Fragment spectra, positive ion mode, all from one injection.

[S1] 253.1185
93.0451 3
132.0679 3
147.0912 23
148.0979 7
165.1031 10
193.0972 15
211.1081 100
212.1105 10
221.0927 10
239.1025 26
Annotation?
C12H17N2O4+; most likely C12H16N2O4 as [M+H]+. No structure assigned. Estimated probability 0.97. RT 3.9 min.
Annotated peaks: 147.0912 C9H11N2+; 148.0979 C6H14NO3+; 165.1031 C9H13N2O+; 193.0972 C10H13N2O2+; 211.1081 C10H15N2O3+; 221.0927 C11H13N2O3+; 239.1025 C11H15N2O4+
Possible structures for C12H16N2O4 [M+H]+ (probability): COC(=O)c1ccc(NC(C(=O)O)C(C)C)cn1 (in silico) (0.18); COC(=O)c1cc(NC(C(=O)O)C(C)C)ccn1 (0.04); other (0.78)

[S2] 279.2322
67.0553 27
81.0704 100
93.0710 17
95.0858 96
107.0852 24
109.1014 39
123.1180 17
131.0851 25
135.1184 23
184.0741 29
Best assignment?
The ion is C18H31O2+. Estimated probability 1.00. RT 7.1 min.
Annotated peaks: 67.0553 C5H7+; 81.0704 C6H9+; 93.0710 C7H9+; 95.0858 C7H11+; 107.0852 C8H11+; 109.1014 C8H13+; 131.0851 C10H11+

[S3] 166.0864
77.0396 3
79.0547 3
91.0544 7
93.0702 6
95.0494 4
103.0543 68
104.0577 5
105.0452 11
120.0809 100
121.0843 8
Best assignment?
[M+H]+ of Phenylalanine (C9H11NO2); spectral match. NC(Cc1ccccc1)C(=O)O. RT 0.5 min.
Annotated peaks: 79.0547 C6H7+ from *c1ccccc1; 91.0544 C7H7+ benzyl/tropylium; 93.0702 C7H9+ from *Cc1ccccc1; 95.0494 C6H7O+; 103.0543 C8H7+; 120.0809 C8H10N+ phenylalanine immonium

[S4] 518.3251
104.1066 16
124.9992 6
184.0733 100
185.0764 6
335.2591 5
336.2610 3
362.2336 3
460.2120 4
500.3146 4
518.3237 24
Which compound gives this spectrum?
Lipid: LPC 18:3 (C26H48NO7P, [M+H]+). RT 6.5 min.
Annotated peaks: 104.1066 C5H14NO+; 124.9992 C2H6O4P+; 184.0733 C5H15NO4P+; 335.2591 C21H35O3+; 500.3146 C26H47NO6P+; 518.3237 C26H49NO7P+ (precursor)

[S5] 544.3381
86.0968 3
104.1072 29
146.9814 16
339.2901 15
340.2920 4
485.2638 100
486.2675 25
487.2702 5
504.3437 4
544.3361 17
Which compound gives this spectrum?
Level 3: C26H52NO7P | [M+Na]+ | LPC 18:1 or isomer. RT 7.2 min.
Annotated peaks: 86.0968 C5H12N+; 104.1072 C5H14NO+; 146.9814 C2H5NaO4P+; 339.2901 C21H39O3+; 485.2638 C23H43NaO7P+; 544.3361 C26H52NNaO7P+ (precursor)

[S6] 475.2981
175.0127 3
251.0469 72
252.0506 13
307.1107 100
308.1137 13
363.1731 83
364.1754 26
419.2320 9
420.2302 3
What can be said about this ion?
C28H44O4P+; most likely C28H43O4P as [M+H]+. No structure assigned. Likely class: Organic phosphoric acids and derivatives. Estimated probability 0.90. RT 8.3 min.
Annotated peaks: 251.0469 C12H12O4P+; 307.1107 C16H20O4P+; 363.1731 C20H28O4P+
Possible structures for C28H43O4P [M+H]+ (probability): bis(2,4-ditert-butylphenyl) hydrogen phosphate, CC(C)(C)c1ccc(OP(=O)(O)Oc2ccc(C(C)(C)C)cc2C(C)(C)C)c(C(C)(C)C)c1 (0.30); bis(2,6-ditert-butylphenyl) hydrogen phosphate, CC(C)(C)c1cccc(C(C)(C)C)c1OP(=O)(O)Oc1c(C(C)(C)C)cccc1C(C)(C)C (0.07); CC(C)(C)CC(C)(C)c1ccc(OP(=O)(O)Oc2ccc(C(C)(C)CC(C)(C)C)cc2)cc1 (0.04); bis(3,5-ditert-butylphenyl) hydrogen phosphate, CC(C)(C)c1cc(OP(=O)(O)Oc2cc(C(C)(C)C)cc(C(C)(C)C)c2)cc(C(C)(C)C)c1 (0.03); other (0.56)

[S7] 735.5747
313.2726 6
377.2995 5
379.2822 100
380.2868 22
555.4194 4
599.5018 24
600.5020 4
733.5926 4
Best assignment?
The ion is C42H80NaO8+. Estimated probability 0.95. RT 8.6 min.
Annotated peaks: 379.2822 C21H40NaO4+; 599.5018 C37H68NaO4+

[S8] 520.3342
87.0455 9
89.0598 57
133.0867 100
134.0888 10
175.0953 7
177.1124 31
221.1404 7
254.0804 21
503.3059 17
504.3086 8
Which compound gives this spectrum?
Level 3: C22H46O12 | [M+NH4]+ | undecaethylene glycol or isomer | OCCOCCOCCOCCOCCOCCOCCOCCOCCOCCOCCO. RT 3.7 min.
Annotated peaks: 89.0598 C4H9O2+; 133.0867 C6H13O3+; 177.1124 C8H17O4+; 503.3059 C22H47O12+

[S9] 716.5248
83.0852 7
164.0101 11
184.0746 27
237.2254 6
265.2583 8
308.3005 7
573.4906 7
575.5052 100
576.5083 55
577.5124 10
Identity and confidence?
The ion is C39H75NO8P+. Estimated probability 1.00. RT 9.1 min.
Annotated peaks: 83.0852 C6H11+; 164.0101 C4H7NO4P+; 184.0746 C5H15NO4P+; 573.4906 C37H65O4+; 575.5052 C37H67O4+

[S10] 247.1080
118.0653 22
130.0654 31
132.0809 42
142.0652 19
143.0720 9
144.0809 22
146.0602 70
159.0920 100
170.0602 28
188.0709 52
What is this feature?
Putatively N-Acetyltryptophan (C13H14N2O3, [M+H]+): CC(=O)NC(Cc1c[nH]c2ccccc12)C(=O)O. RT 3.7 min.
Annotated peaks: 118.0653 C8H8N+ from *c1c[nH]c2ccccc12; 130.0654 C9H8N+ indolylmethyl (quinolinium); 132.0809 C9H10N+ from *Cc1c[nH]c2ccccc12; 142.0652 C10H8N+; 144.0809 C10H10N+; 146.0602 C9H8NO+; 159.0920 C10H11N2+ tryptophan immonium; 170.0602 C11H8NO+; 188.0709 C11H10NO2+ from *C(Cc1c[nH]c2ccccc12)C(=O)O

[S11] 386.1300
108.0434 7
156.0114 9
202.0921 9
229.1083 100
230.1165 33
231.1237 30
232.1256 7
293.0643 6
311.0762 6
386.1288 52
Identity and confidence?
C18H20N5O3S+; most likely C18H19N5O3S as [M+H]+. No structure assigned. Likely class: Benzene and substituted derivatives. Estimated probability 0.98. RT 5.9 min.
Annotated peaks: 156.0114 C6H6NO2S+; 229.1083 C12H13N4O+; 230.1165 C12H14N4O+•; 231.1237 C12H15N4O+; 386.1288 C18H20N5O3S+ (precursor)
Possible structures for C18H19N5O3S [M+H]+ (probability): Nc1ccc(S(=O)(=O)Nc2nc3ccccc3nc2N2CCOCC2)cc1 (0.11); other (0.89)

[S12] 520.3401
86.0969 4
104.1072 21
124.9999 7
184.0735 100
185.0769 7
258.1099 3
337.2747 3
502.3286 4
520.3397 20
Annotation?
Level 3: LPC 18:2 | C26H50NO7P | [M+H]+. RT 6.8 min.
Annotated peaks: 104.1072 C5H14NO+; 124.9999 C2H6O4P+; 184.0735 C5H15NO4P+; 502.3286 C26H49NO6P+; 520.3397 C26H51NO7P+ (precursor)

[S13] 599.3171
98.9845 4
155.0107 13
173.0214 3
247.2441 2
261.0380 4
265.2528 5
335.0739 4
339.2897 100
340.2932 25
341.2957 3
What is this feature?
C27H52O12P+; most likely C27H51O12P as [M+H]+. No structure assigned. Likely class: Glycerophospholipids. Estimated probability 0.99. RT 6.9 min.
Annotated peaks: 155.0107 C3H8O5P+; 265.2528 C18H33O+; 339.2897 C21H39O3+

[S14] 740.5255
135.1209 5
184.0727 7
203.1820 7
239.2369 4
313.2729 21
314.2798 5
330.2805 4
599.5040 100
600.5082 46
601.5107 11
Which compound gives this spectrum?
The ion is C41H75NO8P+. Estimated probability 1.00. RT 8.7 min.
Annotated peaks: 184.0727 C5H15NO4P+; 239.2369 C16H31O+; 330.2805 C22H36NO+; 599.5040 C39H67O4+

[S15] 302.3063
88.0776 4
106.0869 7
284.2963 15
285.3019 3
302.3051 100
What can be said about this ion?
The ion is C18H40NO2+. Estimated probability 1.00. RT 6.4 min.
Annotated peaks: 284.2963 C18H38NO+; 302.3051 C18H40NO2+ (precursor)

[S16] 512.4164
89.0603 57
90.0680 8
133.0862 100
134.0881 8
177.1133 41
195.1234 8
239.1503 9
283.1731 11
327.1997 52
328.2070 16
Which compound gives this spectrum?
C26H58NO8+; most likely C26H54O8 as [M+NH4]+. No structure assigned. Estimated probability 0.93. RT 7.8 min.
Annotated peaks: 89.0603 C4H9O2+; 133.0862 C6H13O3+; 177.1133 C8H17O4+; 195.1234 C8H19O5+; 239.1503 C10H23O6+
Possible structures for C26H54O8 [M+NH4]+ (probability): Dodecylheptaglycol, CCCCCCCCCCCCOCCOCCOCCOCCOCCOCCOCCO (0.38); CCCCCCCCCCC(C)OCCOCCOCCOCCOCCOCCOCCO (in silico) (0.04); CCCCCCCC(CCCC)OCCOCCOCCOCCOCCOCCOCCO (0.04); other (0.54)

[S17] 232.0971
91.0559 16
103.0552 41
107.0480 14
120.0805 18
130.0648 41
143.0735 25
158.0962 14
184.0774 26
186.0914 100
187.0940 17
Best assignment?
C13H14NO3+; most likely C13H13NO3 as [M+H]+. No structure assigned. Estimated probability 0.92. RT 3.6 min.
Annotated peaks: 103.0552 C8H7+; 120.0805 C8H10N+; 130.0648 C9H8N+; 143.0735 C10H9N+•; 158.0962 C11H12N+; 186.0914 C12H12NO+
Possible structures for C13H13NO3 [M+H]+ (probability): 2-(furan-2-ylamino)-3-phenylpropanoic acid, O=C(O)C(Cc1ccccc1)Nc1ccco1 (0.14); O=C(O)C(Cc1ccccc1)N1CC=CC1=O (in silico) (0.14); 2-(but-3-ynoylamino)-3-phenylpropanoic acid, C#CCC(=O)NC(Cc1ccccc1)C(=O)O (0.03); other (0.69)

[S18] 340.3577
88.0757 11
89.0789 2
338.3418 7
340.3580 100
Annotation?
The ion is C22H46NO+. Estimated probability 0.99. RT 10.0 min.
Annotated peaks: 88.0757 C4H10NO+; 340.3580 C22H46NO+ (precursor)
Possible structures for C22H45NO [M+H]+ (probability): Docosanamide, CCCCCCCCCCCCCCCCCCCCCC(N)=O (0.12); 4-octadecylmorpholine, CCCCCCCCCCCCCCCCCCN1CCOCC1 (0.03); other (0.85)

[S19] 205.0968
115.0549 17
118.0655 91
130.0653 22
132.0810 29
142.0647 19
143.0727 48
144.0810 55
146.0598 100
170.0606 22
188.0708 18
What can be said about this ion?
Level 2: Tryptophan | C11H12N2O2 | [M+H]+ | NC(Cc1c[nH]c2ccccc12)C(=O)O. RT 0.8 min.
Annotated peaks: 115.0549 C9H7+; 118.0655 C8H8N+ from *c1c[nH]c2ccccc12; 130.0653 C9H8N+ indolylmethyl (quinolinium); 132.0810 C9H10N+ from *Cc1c[nH]c2ccccc12; 142.0647 C10H8N+; 143.0727 C10H9N+•; 144.0810 C10H10N+; 146.0598 C9H8NO+; 170.0606 C11H8NO+; 188.0708 C11H10NO2+

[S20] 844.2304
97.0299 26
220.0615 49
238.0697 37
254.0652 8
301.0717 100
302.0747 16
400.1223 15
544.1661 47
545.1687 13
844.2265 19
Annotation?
Unassigned. RT 4.5 min.

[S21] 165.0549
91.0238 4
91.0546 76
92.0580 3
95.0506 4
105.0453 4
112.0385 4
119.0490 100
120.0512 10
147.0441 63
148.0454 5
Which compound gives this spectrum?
The ion is C9H9O3+. Estimated probability 1.00. RT 3.2 min.
Annotated peaks: 91.0546 C7H7+; 119.0490 C8H7O+; 147.0441 C9H7O2+

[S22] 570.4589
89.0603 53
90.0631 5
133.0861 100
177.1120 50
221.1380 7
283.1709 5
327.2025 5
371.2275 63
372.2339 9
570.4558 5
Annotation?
C29H64NO9+; most likely C29H60O9 as [M+NH4]+. No structure assigned. Estimated probability 0.95. RT 8.1 min.
Annotated peaks: 89.0603 C4H9O2+; 133.0861 C6H13O3+; 177.1120 C8H17O4+; 221.1380 C10H21O5+; 327.2025 C14H31O8+; 371.2275 C16H35O9+; 570.4558 C29H64NO9+ (precursor)
Possible structures for C29H60O9 [M+NH4]+ (probability): CCCCCCCCCCCC(C)OCCOCCOCCOCCOCCOCCOCCOCCO (0.26); CCCCCCCCCCCCCOCCOCCOCCOCCOCCOCCOCCOCCO (0.14); CCCCCCCCCCC(CC)OCCOCCOCCOCCOCCOCCOCCOCCO (in silico) (0.04); CCCCCCC(CCCCCC)OCCOCCOCCOCCOCCOCCOCCOCCO (in silico) (0.03); other (0.53)

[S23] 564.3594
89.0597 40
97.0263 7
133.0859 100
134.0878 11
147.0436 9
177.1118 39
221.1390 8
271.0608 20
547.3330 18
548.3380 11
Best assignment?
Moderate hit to dodecaethylene glycol, OCCOCCOCCOCCOCCOCCOCCOCCOCCOCCOCCOCCO; C24H50O13 as [M+NH4]+. The formula is firmer than the structure. RT 3.8 min.
Annotated peaks: 89.0597 C4H9O2+; 133.0859 C6H13O3+; 177.1118 C8H17O4+; 221.1390 C10H21O5+; 547.3330 C24H51O13+

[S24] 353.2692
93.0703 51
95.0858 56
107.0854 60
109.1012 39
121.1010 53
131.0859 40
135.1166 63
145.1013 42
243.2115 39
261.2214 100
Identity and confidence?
[M+H]+ of MG 18:3, C21H36O4. Estimated probability 0.92. RT 6.7 min.
Annotated peaks: 93.0703 C7H9+; 95.0858 C7H11+; 107.0854 C8H11+; 109.1012 C8H13+; 121.1010 C9H13+; 131.0859 C10H11+; 135.1166 C10H15+; 145.1013 C11H13+; 243.2115 C18H27+; 261.2214 C18H29O+

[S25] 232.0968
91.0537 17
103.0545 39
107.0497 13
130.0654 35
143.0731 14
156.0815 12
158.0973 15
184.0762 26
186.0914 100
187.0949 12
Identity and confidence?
The ion is C13H14NO3+. Estimated probability 1.00. RT 4.4 min.
Annotated peaks: 91.0537 C7H7+; 103.0545 C8H7+; 107.0497 C7H7O+; 130.0654 C9H8N+; 143.0731 C10H9N+•; 156.0815 C11H10N+; 158.0973 C11H12N+; 184.0762 C12H10NO+; 186.0914 C12H12NO+

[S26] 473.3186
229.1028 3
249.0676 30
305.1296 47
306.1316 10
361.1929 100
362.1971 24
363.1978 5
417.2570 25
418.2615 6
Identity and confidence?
C29H46O3P+; most likely C29H45O3P as [M+H]+. No structure assigned. Estimated probability 0.94. RT 9.8 min.
Annotated peaks: 249.0676 C13H14O3P+; 305.1296 C17H22O3P+; 361.1929 C21H30O3P+; 417.2570 C25H38O3P+
Possible structures for C29H45O3P [M+H]+ (probability): CC(C)(C)c1ccc(OP(C)(=O)Oc2ccc(C(C)(C)C)cc2C(C)(C)C)c(C(C)(C)C)c1 (0.25); bis(2,4-ditert-butylphenyl) methyl phosphite, COP(Oc1ccc(C(C)(C)C)cc1C(C)(C)C)Oc1ccc(C(C)(C)C)cc1C(C)(C)C (0.14); Cc1cc(C(C)(C)C)c(OP(O)Oc2ccc(C(C)(C)C)cc2C(C)(C)C)c(C(C)(C)C)c1 (0.11); other (0.50)

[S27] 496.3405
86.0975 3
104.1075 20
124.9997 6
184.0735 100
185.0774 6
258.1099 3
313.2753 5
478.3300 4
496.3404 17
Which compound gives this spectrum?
Lipid: LPC 16:0 (C24H50NO7P, [M+H]+). RT 7.0 min.
Annotated peaks: 104.1075 C5H14NO+; 124.9997 C2H6O4P+; 184.0735 C5H15NO4P+; 313.2753 C19H37O3+; 478.3300 C24H49NO6P+; 496.3404 C24H51NO7P+ (precursor)

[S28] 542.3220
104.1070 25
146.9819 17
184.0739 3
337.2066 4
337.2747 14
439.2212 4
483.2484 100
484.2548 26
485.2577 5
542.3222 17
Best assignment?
C26H50NNaO7P+; most likely C26H50NO7P as [M+Na]+. No structure assigned. Estimated probability 0.99. RT 6.8 min.
Annotated peaks: 104.1070 C5H14NO+; 146.9819 C2H5NaO4P+; 337.2747 C21H37O3+; 439.2212 C21H37NaO6P+; 483.2484 C23H41NaO7P+; 542.3222 C26H50NNaO7P+ (precursor)

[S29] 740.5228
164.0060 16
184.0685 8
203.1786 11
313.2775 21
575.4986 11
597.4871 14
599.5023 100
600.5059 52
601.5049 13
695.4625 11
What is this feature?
The ion is C41H75NO8P+. Likely class: Glycerophospholipids. Estimated probability 1.00. RT 9.2 min.
Annotated peaks: 313.2775 C22H35N+•; 599.5023 C39H67O4+

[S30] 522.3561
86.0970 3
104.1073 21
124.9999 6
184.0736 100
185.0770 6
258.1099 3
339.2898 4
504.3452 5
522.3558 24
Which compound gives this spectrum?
Lipid: LPC 18:1 (C26H52NO7P, [M+H]+). RT 7.2 min.
Annotated peaks: 104.1073 C5H14NO+; 124.9999 C2H6O4P+; 184.0736 C5H15NO4P+; 339.2898 C21H39O3+; 504.3452 C26H51NO6P+; 522.3558 C26H53NO7P+ (precursor)

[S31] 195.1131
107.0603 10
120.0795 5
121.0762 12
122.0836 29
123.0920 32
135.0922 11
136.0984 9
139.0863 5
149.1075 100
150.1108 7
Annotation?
C10H15N2O2+; most likely C10H14N2O2 as [M+H]+. No structure assigned. Estimated probability 0.96. RT 3.2 min.
Annotated peaks: 107.0603 C6H7N2+; 121.0762 C7H9N2+; 122.0836 C7H10N2+•; 123.0920 C7H11N2+; 135.0922 C8H11N2+; 139.0863 C7H11N2O+; 149.1075 C9H13N2+
Possible structures for C10H14N2O2 [M+H]+ (probability): 4-(5,6-dimethylpyrazin-2-yl)butanoic acid, Cc1ncc(CCCC(=O)O)nc1C (0.10); Cc1cnc(C)c(CCCC(=O)O)n1 (in silico) (0.07); Cc1cnc(CCCC(=O)O)c(C)n1 (in silico) (0.04); other (0.79)

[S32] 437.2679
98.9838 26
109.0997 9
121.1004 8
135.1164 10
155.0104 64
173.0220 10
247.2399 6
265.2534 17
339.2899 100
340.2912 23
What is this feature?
Lipid LPA 18:1 (C21H41O7P, [M+H]+), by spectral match. The chain is known only by its carbons and double bonds. RT 7.6 min.
Annotated peaks: 98.9838 H4O4P+; 135.1164 C10H15+; 155.0104 C3H8O5P+; 173.0220 C3H10O6P+; 265.2534 C18H33O+; 339.2899 C21H39O3+

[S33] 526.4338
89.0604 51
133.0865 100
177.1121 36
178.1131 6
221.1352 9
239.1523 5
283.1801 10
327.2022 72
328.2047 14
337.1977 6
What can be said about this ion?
C27H60NO8+; most likely C27H56O8 as [M+NH4]+. No structure assigned. Estimated probability 0.97. RT 8.1 min.
Annotated peaks: 327.2022 C14H31O8+
Possible structures for C27H56O8 [M+NH4]+ (probability): CCCCCCCCCCCCCOCCOCCOCCOCCOCCOCCOCCO (0.19); CCCCCCCCCCCC(C)OCCOCCOCCOCCOCCOCCOCCO (in silico) (0.10); other (0.71)

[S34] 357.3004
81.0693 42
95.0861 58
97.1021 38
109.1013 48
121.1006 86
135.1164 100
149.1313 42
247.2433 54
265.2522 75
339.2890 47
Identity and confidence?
C21H41O4+; most likely C21H40O4 as [M+H]+. No structure assigned. Likely class: Glycerolipids. Estimated probability 0.98. RT 8.5 min.
Annotated peaks: 81.0693 C6H9+; 95.0861 C7H11+; 97.1021 C7H13+; 109.1013 C8H13+; 121.1006 C9H13+; 135.1164 C10H15+; 247.2433 C18H31+; 265.2522 C18H33O+; 339.2890 C21H39O3+

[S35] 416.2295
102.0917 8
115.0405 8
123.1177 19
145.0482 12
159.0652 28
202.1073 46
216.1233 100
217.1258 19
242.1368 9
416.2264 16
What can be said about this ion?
C20H34NO8+; most likely C20H33NO8 as [M+H]+. No structure assigned. Estimated probability 0.98. RT 3.4 min.
Annotated peaks: 102.0917 C5H12NO+; 123.1177 C9H15+; 159.0652 C7H11O4+; 202.1073 C9H16NO4+; 216.1233 C10H18NO4+; 416.2264 C20H34NO8+ (precursor)
Possible structures for C20H33NO8 [M+H]+ (probability): COC(=O)CCC(=O)OCCN1C(C)(C)CC(OC(=O)CCC(=O)O)CC1(C)C (in silico) (0.17); other (0.83)

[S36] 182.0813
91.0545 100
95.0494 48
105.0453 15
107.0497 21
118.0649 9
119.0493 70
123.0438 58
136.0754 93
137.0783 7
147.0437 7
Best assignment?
Neutral formula C9H11NO3 ([M+H]+); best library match Tyrosine, SMILES C(=O)(O)C(N)Cc1ccc(O)cc1. RT 0.4 min.
Annotated peaks: 91.0545 C7H7+ benzyl/tropylium; 95.0494 C6H7O+ from *c1ccc(O)cc1; 107.0497 C7H7O+ hydroxybenzyl; 118.0649 C8H8N+; 119.0493 C8H7O+; 123.0438 C7H7O2+; 136.0754 C8H10NO+ tyrosine immonium; 147.0437 C9H7O2+

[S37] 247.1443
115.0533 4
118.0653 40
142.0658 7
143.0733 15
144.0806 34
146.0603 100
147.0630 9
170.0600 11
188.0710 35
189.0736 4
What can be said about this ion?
The ion is C14H19N2O2+. Estimated probability 1.00. RT 1.2 min.
Annotated peaks: 118.0653 C8H8N+; 142.0658 C10H8N+; 143.0733 C10H9N+•; 144.0806 C10H10N+; 146.0603 C9H8NO+; 170.0600 C11H8NO+; 188.0710 C11H10NO2+

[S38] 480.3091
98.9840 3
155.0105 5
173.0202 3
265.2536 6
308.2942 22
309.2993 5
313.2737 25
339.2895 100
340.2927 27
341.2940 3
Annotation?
lysophosphatidylethanolamine; LPE 18:1; C23H46NO7P; [M+H]+. RT 7.1 min.
Annotated peaks: 155.0105 C3H8O5P+; 265.2536 C18H33O+; 308.2942 C20H38NO+; 313.2737 C19H37O3+; 339.2895 C21H39O3+

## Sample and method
Source given for the study: food metagenome
MS platform: maXis
Material: food and beverage
Extract: ethanol
Method: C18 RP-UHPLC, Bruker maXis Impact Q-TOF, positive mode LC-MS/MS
Dataset: Global Foodomics dataset 3500
